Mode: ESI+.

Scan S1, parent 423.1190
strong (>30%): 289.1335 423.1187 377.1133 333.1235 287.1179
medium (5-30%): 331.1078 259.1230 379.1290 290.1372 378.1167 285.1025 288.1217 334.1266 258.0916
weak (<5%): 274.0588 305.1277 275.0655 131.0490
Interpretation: Likely formula C22H18N2O7 ([M+H]+, ion C22H19N2O7+). (p = 0.96). Eluted at 4.1 min.
Peak assignments: 258.0916 C18H12NO+; 259.1230 C18H15N2+; 285.1025 C19H13N2O+; 287.1179 C19H15N2O+; 289.1335 C19H17N2O+; 305.1277 C19H17N2O2+; 331.1078 C20H15N2O3+ loss of C2H4O4; 333.1235 C20H17N2O3+ loss of C2H2O4; 377.1133 C21H17N2O5+ loss of CH2O2; 379.1290 C21H19N2O5+ loss of CO2; 423.1187 C22H19N2O7+ (precursor)

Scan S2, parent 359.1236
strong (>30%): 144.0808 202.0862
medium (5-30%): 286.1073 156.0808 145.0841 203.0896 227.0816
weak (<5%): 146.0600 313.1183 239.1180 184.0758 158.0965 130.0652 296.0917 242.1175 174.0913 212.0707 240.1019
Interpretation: Likely formula C18H18N2O6 ([M+H]+, ion C18H19N2O6+). (p = 0.81). Eluted at 4.7 min.
Peak assignments: 144.0808 C10H10N+; 146.0600 C9H8NO+; 156.0808 C11H10N+; 202.0862 C12H12NO2+; 227.0816 C13H11N2O2+; 286.1073 C16H16NO4+ loss of C2H3NO2; 313.1183 C17H17N2O4+ loss of CH2O2

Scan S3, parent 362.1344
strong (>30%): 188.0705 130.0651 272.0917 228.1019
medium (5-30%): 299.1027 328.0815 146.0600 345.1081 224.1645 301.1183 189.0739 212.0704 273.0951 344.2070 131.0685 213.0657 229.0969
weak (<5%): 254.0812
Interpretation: Composition C17H20N3O6+; not identified further. (p = 0.99). Eluted at 4.3 min.
Peak assignments: 130.0651 C9H8N+; 146.0600 C9H8NO+; 188.0705 C11H10NO2+; 212.0704 C13H10NO2+; 213.0657 C12H9N2O2+; 228.1019 C14H14NO2+; 229.0969 C13H13N2O2+; 254.0812 C15H12NO3+; 272.0917 C15H14NO4+ loss of C2H6N2O2; 299.1027 C16H15N2O4+ loss of CH5NO2; 301.1183 C16H17N2O4+ loss of CH3NO2; 345.1081 C17H17N2O6+ loss of NH3

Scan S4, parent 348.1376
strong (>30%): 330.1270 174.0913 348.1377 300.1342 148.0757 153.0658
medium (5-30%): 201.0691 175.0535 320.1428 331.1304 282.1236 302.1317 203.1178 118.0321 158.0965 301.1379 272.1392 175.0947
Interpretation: Likely formula C17H21N3O3S ([M+H]+, ion C17H22N3O3S+). (p = 0.97). Eluted at 3.9 min.
Peak assignments: 118.0321 C4H8NOS+; 148.0757 C9H10NO+; 153.0658 C7H9N2O2+; 158.0965 C11H12N+; 174.0913 C11H12NO+; 203.1178 C12H15N2O+; 272.1392 C15H18N3O2+ loss of C2H4OS; 282.1236 C16H16N3O2+ loss of CH6OS; 300.1342 C16H18N3O3+ loss of CH4S; 302.1317 C16H20N3OS+ loss of CH2O2; 320.1428 C16H22N3O2S+ loss of CO; 330.1270 C17H20N3O2S+ loss of H2O; 348.1377 C17H22N3O3S+ (precursor)

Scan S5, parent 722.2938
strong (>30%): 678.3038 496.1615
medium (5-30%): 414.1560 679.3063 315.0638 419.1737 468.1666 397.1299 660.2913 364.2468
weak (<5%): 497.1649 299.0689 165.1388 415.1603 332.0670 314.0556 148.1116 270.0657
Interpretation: Unassigned. Eluted at 4.0 min.

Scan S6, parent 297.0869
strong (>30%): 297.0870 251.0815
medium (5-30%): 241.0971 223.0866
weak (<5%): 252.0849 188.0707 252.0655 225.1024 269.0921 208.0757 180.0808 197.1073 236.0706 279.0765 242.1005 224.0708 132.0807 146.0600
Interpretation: Likely formula C16H12N2O4 ([M+H]+, ion C16H13N2O4+). (p = 0.89). Eluted at 4.8 min.
Peak assignments: 180.0808 C13H10N+; 188.0707 C11H10NO2+; 197.1073 C13H13N2+ loss of C3O4; 208.0757 C14H10NO+ loss of C2H3NO3; 223.0866 C14H11N2O+ loss of C2H2O3; 225.1024 C14H13N2O+ loss of C2O3; 236.0706 C15H10NO2+ loss of CH3NO2; 241.0971 C14H13N2O2+ loss of C2O2; 251.0815 C15H11N2O2+ loss of CH2O2; 252.0655 C15H10NO3+ loss of CH3NO; 269.0921 C15H13N2O3+ loss of CO; 279.0765 C16H11N2O3+ loss of H2O; 297.0870 C16H13N2O4+ (precursor)

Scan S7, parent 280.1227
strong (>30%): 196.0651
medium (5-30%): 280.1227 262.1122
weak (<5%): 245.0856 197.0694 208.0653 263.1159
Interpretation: Likely formula C12H17N5OS ([M+H]+, ion C12H18N5OS+). (p = 0.97). Eluted at 3.7 min.
Peak assignments: 196.0651 C7H10N5S+ loss of C5H8O; 262.1122 C12H16N5S+ loss of H2O; 280.1227 C12H18N5OS+ (precursor)
Structure candidates for C12H17N5OS [M+H]+, most likely first: CSc1nc(NCC=C(C)CO)c2c(ncn2C)n1 0.19; CSc1nc(NCC=C(C)CO)c2ncn(C)c2n1 (in silico) 0.06; CSc1nc(N(C)CC=C(C)CO)c2[nH]cnc2n1 (in silico) 0.04; none of these 0.71

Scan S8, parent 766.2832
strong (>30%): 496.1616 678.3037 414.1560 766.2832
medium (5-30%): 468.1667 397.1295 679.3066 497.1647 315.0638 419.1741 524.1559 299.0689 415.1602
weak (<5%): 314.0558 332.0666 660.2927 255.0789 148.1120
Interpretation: Unassigned. Eluted at 3.8 min.

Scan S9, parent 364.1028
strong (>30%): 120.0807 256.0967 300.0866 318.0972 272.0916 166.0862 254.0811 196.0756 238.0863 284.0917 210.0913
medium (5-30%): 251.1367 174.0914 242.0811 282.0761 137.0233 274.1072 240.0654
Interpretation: Likely formula C17H17NO8 ([M+H]+, ion C17H18NO8+). (p = 0.97). Eluted at 3.4 min.
Peak assignments: 120.0807 C8H10N+; 137.0233 C7H5O3+; 166.0862 C9H12NO2+; 174.0914 C11H12NO+; 196.0756 C13H10NO+; 210.0913 C14H12NO+; 238.0863 C15H12NO2+; 240.0654 C14H10NO3+; 242.0811 C14H12NO3+; 254.0811 C15H12NO3+; 256.0967 C15H14NO3+; 272.0916 C15H14NO4+ loss of C2H4O4; 274.1072 C15H16NO4+ loss of C2H2O4; 282.0761 C16H12NO4+ loss of CH6O4; 284.0917 C16H14NO4+ loss of CH4O4; 300.0866 C16H14NO5+ loss of CH2O2 + H2O; 318.0972 C16H16NO6+ loss of CH2O2

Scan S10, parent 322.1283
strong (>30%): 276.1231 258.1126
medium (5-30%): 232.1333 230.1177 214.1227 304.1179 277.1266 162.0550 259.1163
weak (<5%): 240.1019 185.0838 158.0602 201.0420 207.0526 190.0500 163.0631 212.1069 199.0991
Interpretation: Likely formula C16H19NO6 ([M+H]+, ion C16H20NO6+). Likely class: Carboxylic acids and derivatives. (p = 0.98). Eluted at 3.9 min.
Peak assignments: 162.0550 C9H8NO2+; 214.1227 C14H16NO+; 230.1177 C14H16NO2+ loss of C2H4O4; 232.1333 C14H18NO2+ loss of C2H2O4; 240.1019 C15H14NO2+ loss of CH6O4; 258.1126 C15H16NO3+ loss of CH2O2 + H2O; 276.1231 C15H18NO4+ loss of CH2O2; 304.1179 C16H18NO5+ loss of H2O

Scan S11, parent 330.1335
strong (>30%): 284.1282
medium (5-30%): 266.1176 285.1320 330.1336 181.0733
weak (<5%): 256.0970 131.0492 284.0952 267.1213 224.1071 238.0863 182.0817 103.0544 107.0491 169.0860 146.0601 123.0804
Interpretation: Likely formula C18H19NO5 ([M+H]+, ion C18H20NO5+). (p = 0.92). Eluted at 4.3 min.
Peak assignments: 256.0970 C15H14NO3+ loss of C3H6O2; 266.1176 C17H16NO2+ loss of CH2O2 + H2O; 284.1282 C17H18NO3+ loss of CH2O2; 330.1336 C18H20NO5+ (precursor)
Structure candidates for C18H19NO5 [M+H]+, most likely first: O=C(O)C(Cc1ccccc1)NC(Cc1ccc(O)cc1)C(=O)O 0.12; O=C(O)C(Cc1ccccc1)N1C(=O)C2C3CC4C(OC1C42)C3O 0.06; none of these 0.82

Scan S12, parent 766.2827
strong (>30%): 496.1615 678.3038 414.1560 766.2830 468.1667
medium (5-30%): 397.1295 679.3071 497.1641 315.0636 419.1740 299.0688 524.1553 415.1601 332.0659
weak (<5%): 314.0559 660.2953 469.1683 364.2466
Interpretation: Unknown. Eluted at 3.9 min.

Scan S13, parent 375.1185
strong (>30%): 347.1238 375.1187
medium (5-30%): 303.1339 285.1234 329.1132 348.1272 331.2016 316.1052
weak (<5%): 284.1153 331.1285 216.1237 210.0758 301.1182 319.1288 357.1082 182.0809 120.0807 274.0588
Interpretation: Best ion formula, uncertain: C18H19N2O7+. (p = 0.56). Eluted at 3.5 min.
Peak assignments: 285.1234 C16H17N2O3+ loss of C2H2O4; 303.1339 C16H19N2O4+ loss of C2O3; 329.1132 C17H17N2O5+ loss of CH2O2; 347.1238 C17H19N2O6+ loss of CO; 375.1187 C18H19N2O7+ (precursor)

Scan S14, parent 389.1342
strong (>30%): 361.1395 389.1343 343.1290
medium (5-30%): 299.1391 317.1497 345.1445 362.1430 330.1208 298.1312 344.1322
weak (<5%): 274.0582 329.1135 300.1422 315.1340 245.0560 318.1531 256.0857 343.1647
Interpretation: Best ion formula, uncertain: C19H21N2O7+. (p = 0.74). Eluted at 4.1 min.
Peak assignments: 299.1391 C17H19N2O3+ loss of C2H2O4; 317.1497 C17H21N2O4+ loss of C2O3; 343.1290 C18H19N2O5+ loss of CH2O2; 345.1445 C18H21N2O5+ loss of CO2; 361.1395 C18H21N2O6+ loss of CO; 389.1343 C19H21N2O7+ (precursor)

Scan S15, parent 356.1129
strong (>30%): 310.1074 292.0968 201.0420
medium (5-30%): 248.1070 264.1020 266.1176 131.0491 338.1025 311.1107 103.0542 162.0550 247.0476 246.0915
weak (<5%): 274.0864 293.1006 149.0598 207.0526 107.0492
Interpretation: Likely formula C19H17NO6 ([M+H]+, ion C19H18NO6+). Likely class: Carboxylic acids and derivatives. (p = 0.95). Eluted at 4.1 min.
Peak assignments: 103.0542 C8H7+; 131.0491 C9H7O+; 149.0598 C9H9O2+; 162.0550 C9H8NO2+; 201.0420 C11H7NO3+•; 246.0915 C17H12NO+; 248.1070 C17H14NO+; 264.1020 C17H14NO2+ loss of C2H4O4; 266.1176 C17H16NO2+ loss of C2H2O4; 274.0864 C18H12NO2+ loss of CH6O4; 292.0968 C18H14NO3+ loss of CH2O2 + H2O; 310.1074 C18H16NO4+ loss of CH2O2; 338.1025 C19H16NO5+ loss of H2O

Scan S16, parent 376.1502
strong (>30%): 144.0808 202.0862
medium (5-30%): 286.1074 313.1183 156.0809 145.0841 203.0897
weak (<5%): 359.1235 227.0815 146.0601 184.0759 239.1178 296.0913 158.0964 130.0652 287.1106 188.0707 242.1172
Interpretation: Composition C18H22N3O6+; not identified further. (p = 0.93). Eluted at 4.7 min.
Peak assignments: 144.0808 C10H10N+; 156.0809 C11H10N+; 202.0862 C12H12NO2+; 227.0815 C13H11N2O2+; 286.1074 C16H16NO4+ loss of C2H6N2O2; 313.1183 C17H17N2O4+ loss of CH5NO2; 359.1235 C18H19N2O6+ loss of NH3

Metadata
Species: Actinobacteria bacterium OV320
Mass spectrometer: Q Exactive
Study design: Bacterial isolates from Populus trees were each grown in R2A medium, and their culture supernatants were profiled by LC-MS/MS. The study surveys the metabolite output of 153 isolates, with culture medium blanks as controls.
This injection: medium: R2A; strain: Actinobacteria bacterium OV320; extract: methanol-water (1:1); method: C18 reverse phase, positive mode, Q Exactive; material: culture supernatant
Dataset: Populus trees 153 microbial isolates
